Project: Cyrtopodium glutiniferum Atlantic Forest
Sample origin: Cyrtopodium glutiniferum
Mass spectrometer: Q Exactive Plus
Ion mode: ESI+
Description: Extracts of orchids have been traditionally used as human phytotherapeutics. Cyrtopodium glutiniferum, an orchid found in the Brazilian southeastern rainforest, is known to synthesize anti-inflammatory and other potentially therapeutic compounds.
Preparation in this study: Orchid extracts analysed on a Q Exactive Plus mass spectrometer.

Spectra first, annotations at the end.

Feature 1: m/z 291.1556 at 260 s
(60.045 152)
(70.066 159)
(74.024 387)
(81.034 153)
(86.061 601) = C4H8NO+
(95.086 205)
(107.050 9219) = C7H7O+
(114.092 334)
(122.060 156)
(122.097 1118) = C8H12N+
(126.056 263)
(132.066 407) = C5H10NO3+
(136.076 153)
(140.107 790) = C8H14NO+
(168.066 259)
(168.102 2129) = C9H14NO2+
(186.113 10000) = C9H16NO3+
Feature 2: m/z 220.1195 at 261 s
(67.055 230)
(81.034 227)
(84.082 236)
(90.056 533)
(95.050 194)
(96.045 228)
(104.071 185)
(107.050 227)
(116.035 344)
(124.076 605) = C7H10NO+ (C3H4N4 lost)
(136.062 10000) = C5H6N5+ (C5H8O lost)
(137.066 565)
(148.062 307)
(161.060 651)
(167.035 199)
(174.092 275)
(175.075 218)
(175.088 282)
(184.098 511)
(185.083 620) = C10H9N4+ (H2O + NH3 lost)
(193.100 249)
(202.087 250)
(202.109 1246) = C10H12N5+ (H2O lost)
(203.011 524)
(203.083 1395)
(203.113 185)
(205.159 284)
(220.120 3101) = C10H14N5O+ (precursor)
Feature 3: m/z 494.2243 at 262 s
(70.066 745)
(72.081 266)
(84.081 443)
(85.029 817) = C4H5O2+
(86.097 481)
(107.050 10000) = C7H7O+
(108.053 397)
(109.029 320)
(110.072 258)
(117.915 201)
(119.032 167)
(127.039 790) = C6H7O3+
(129.102 256)
(136.076 771)
(137.060 982) = C8H9O2+
(145.051 271)
(147.076 199)
(154.086 194)
(171.817 229)
(211.098 837) = C11H15O4+
(247.077 229)
(314.159 358)
(483.833 274)
(494.222 1042) = C21H36NO12+ (precursor)
Feature 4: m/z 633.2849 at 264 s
(60.045 564) = C2H6NO+
(70.030 1024) = C3H4NO+
(83.061 2313) = C4H7N2+
(84.045 4268) = C4H6NO+
(86.097 2384) = C5H12N+
(87.056 612) = C3H7N2O+
(88.040 3354) = C3H6NO2+
(101.072 1023) = C4H9N2O+
(113.042 515)
(126.055 2761) = C6H8NO2+
(127.040 619) = C6H7O3+
(127.051 2457) = C5H7N2O2+
(157.061 745) = C6H9N2O3+
(170.093 2289) = C7H12N3O2+
(171.077 2113) = C7H11N2O3+
(181.061 741) = C8H9N2O3+
(183.113 598) = C9H15N2O2+
(198.087 1576) = C6H10N6O2+•
(240.136 608) = C11H18N3O3+
(369.154 562) = C14H21N6O6+
(410.736 566)
(437.507 515)
(485.161 681) = C13H25N8O12+
(486.145 1009)
(598.246 835)
(615.272 2418)
(616.261 1885) = C24H38N7O12+ (NH3 lost)
(633.286 10000) = C24H41N8O12+ (precursor)
Feature 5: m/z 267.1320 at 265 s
(84.081 230) = C5H10N+
(85.029 327) = C4H5O2+
(89.060 442) = C4H9O2+
(98.984 312)
(105.071 1465) = C8H9+
(106.074 1326)
(107.049 281) = C7H7O+
(121.065 276) = C8H9O+
(124.076 239) = C7H10NO+
(127.039 207) = C6H7O3+
(135.100 251)
(136.062 266) = C4H10NO4+
(137.060 454) = C8H9O2+
(151.039 320) = C8H7O3+
(151.085 1260) = C6H12N2NaO+
(152.069 1227) = C6H11NNaO2+
(165.055 281) = C9H9O3+
(174.066 242)
(177.102 212) = C10H13N2O+ (CH7NaO3 lost)
(190.086 222)
(193.050 507)
(197.090 715) = C7H14N2NaO3+ (C4H6O lost)
(205.134 240)
(222.112 274) = C10H17NNaO3+ (CH3NO lost)
(223.107 244) = C9H16N2NaO3+ (C2H4O lost)
(249.127 341)
(250.107 640) = C11H17NNaO4+ (NH3 lost)
(267.132 10000) = C11H20N2NaO4+ (precursor)

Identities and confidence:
1 (291.1556): Ion formula probably C12H23N2O6+.
2 (220.1195): [M+H]+ of C10H13N5O: Zeatin, CC(=CCNc1nc[nH]c2ncnc1-2)CO, or an isomer much like it. Likely class: Imidazopyrimidines.
Chance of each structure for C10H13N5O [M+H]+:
- Zeatin, CC(=CCNc1nc[nH]c2ncnc1-2)CO, p=0.12
- something else, p=0.88
3 (494.2243): Ion formula probably C21H36NO12+.
4 (633.2849): Ion C24H41N8O12+, likely [M+H]+ of C24H40N8O12; structure open.
5 (267.1320): Ion C11H20N2NaO4+, likely [M+Na]+ of C11H20N2O4; structure open. Likely class: Carboxylic acids and derivatives.
